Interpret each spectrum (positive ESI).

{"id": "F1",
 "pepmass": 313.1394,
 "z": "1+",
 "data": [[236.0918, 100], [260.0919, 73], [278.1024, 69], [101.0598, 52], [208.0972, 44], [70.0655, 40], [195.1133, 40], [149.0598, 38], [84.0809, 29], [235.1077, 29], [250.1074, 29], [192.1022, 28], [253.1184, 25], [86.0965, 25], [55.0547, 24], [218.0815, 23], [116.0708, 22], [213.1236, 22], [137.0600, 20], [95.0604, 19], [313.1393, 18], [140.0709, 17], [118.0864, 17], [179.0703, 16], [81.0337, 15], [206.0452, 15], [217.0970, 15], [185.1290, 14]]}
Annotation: Best ion formula, uncertain: C14H21N2O6+. Another ion of the same compound would help confirm this. RT = 0.6 min.
Assigned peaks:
m/z 55.0547 C4H7+
m/z 70.0655 C4H8N+
m/z 81.0337 C5H5O+
m/z 84.0809 C5H10N+
m/z 86.0965 C5H12N+
m/z 95.0604 C5H7N2+
m/z 101.0598 C5H9O2+
m/z 116.0708 C5H10NO2+
m/z 118.0864 C5H12NO2+
m/z 137.0600 C8H9O2+
m/z 140.0709 C7H10NO2+
m/z 149.0598 C9H9O2+
m/z 179.0703 C10H11O3+
m/z 185.1290 C9H17N2O2+
m/z 192.1022 C11H14NO2+
m/z 195.1133 C10H15N2O2+
m/z 208.0972 C11H14NO3+
m/z 213.1236 C10H17N2O3+
m/z 217.0970 C12H13N2O2+ loss of C2H8O4
m/z 218.0815 C12H12NO3+ loss of C2H9NO3
m/z 235.1077 C12H15N2O3+ loss of C2H6O3
m/z 236.0918 C12H14NO4+ loss of C2H7NO2
m/z 250.1074 C13H16NO4+ loss of CH5NO2
m/z 253.1184 C12H17N2O4+ loss of C2H4O2
m/z 260.0919 C14H14NO4+ loss of 2 H2O + NH3
m/z 278.1024 C14H16NO5+ loss of H2O + NH3
m/z 313.1393 C14H21N2O6+ (precursor)

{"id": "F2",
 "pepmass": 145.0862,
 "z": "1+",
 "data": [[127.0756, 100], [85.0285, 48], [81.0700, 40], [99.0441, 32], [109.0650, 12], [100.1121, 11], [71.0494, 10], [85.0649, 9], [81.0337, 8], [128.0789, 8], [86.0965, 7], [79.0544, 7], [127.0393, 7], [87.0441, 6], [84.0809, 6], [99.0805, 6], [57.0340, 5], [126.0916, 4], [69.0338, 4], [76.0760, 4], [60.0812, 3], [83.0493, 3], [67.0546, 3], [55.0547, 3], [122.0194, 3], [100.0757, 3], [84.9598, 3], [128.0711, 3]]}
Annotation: C7H13O3+; most likely C7H12O3 as [M+H]+. No structure assigned. RT = 0.7 min.
Chance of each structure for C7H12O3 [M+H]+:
3-(oxolan-2-yl)propanoic acid, O=C(O)CCC1CCCO1: 0.06
5-(2-hydroxypropyl)oxolan-2-one, CC(O)CC1CCC(=O)O1: 0.04
other: 0.90
Assigned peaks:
m/z 57.0340 C3H5O+ loss of C4H8O2
m/z 71.0494 C4H7O+ loss of C3H6O2
m/z 79.0544 C6H7+ loss of CH6O3
m/z 81.0337 C5H5O+ loss of C2H8O2
m/z 81.0700 C6H9+ loss of CH2O2 + H2O
m/z 85.0285 C4H5O2+ loss of C3H8O
m/z 85.0649 C5H9O+ loss of C2H4O2
m/z 87.0441 C4H7O2+ loss of C3H6O
m/z 99.0441 C5H7O2+ loss of C2H6O
m/z 99.0805 C6H11O+ loss of CH2O2
m/z 109.0650 C7H9O+ loss of 2 H2O
m/z 127.0756 C7H11O2+ loss of H2O

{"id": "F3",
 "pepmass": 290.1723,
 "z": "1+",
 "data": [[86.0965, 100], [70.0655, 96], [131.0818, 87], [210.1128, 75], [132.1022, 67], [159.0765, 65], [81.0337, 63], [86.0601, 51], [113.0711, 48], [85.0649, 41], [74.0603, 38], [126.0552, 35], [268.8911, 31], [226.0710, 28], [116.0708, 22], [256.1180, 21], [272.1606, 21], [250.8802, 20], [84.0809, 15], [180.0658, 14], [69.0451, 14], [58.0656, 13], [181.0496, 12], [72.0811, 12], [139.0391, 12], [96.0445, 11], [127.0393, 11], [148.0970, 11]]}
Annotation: C12H24N3O5+; most likely C12H23N3O5 as [M+H]+. No structure assigned. RT = 0.7 min.
Assigned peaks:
m/z 58.0656 C3H8N+
m/z 69.0451 C3H5N2+
m/z 70.0655 C4H8N+
m/z 72.0811 C4H10N+
m/z 74.0603 C3H8NO+
m/z 81.0337 C5H5O+
m/z 84.0809 C5H10N+
m/z 85.0649 C5H9O+
m/z 86.0601 C4H8NO+
m/z 86.0965 C5H12N+
m/z 96.0445 C5H6NO+
m/z 113.0711 C5H9N2O+
m/z 116.0708 C5H10NO2+
m/z 126.0552 C6H8NO2+
m/z 127.0393 C6H7O3+
m/z 131.0818 C5H11N2O2+
m/z 132.1022 C6H14NO2+
m/z 139.0391 C7H7O3+
m/z 148.0970 C6H14NO3+
m/z 159.0765 C6H11N2O3+
m/z 180.0658 C9H10NO3+
m/z 210.1128 C11H16NO3+ loss of CH8N2O2
m/z 272.1606 C12H22N3O4+ loss of H2O

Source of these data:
Species: Homo sapiens
Acquired on: Q Exactive
Study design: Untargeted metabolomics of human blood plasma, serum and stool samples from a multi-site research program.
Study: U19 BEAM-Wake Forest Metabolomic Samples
Tags: Serum, Plasma, Fecal
Repository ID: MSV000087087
